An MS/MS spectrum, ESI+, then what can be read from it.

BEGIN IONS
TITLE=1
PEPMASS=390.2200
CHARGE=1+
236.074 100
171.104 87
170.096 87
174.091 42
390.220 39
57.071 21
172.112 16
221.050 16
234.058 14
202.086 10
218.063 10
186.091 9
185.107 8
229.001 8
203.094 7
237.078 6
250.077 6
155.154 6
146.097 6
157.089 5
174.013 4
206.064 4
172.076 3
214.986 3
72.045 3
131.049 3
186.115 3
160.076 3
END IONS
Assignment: C21H32N3O2S+; most likely C21H31N3O2S as [M+H]+. No structure assigned. Class: Naphthalenes. Estimated probability 0.97. RT 1833 s.

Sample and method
Source given for the study: environmental samples
Study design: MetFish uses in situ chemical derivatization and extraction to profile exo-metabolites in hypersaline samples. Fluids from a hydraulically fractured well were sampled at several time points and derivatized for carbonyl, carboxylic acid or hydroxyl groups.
This injection: material: fracking fluid; method: carbonyl derivatization
Title: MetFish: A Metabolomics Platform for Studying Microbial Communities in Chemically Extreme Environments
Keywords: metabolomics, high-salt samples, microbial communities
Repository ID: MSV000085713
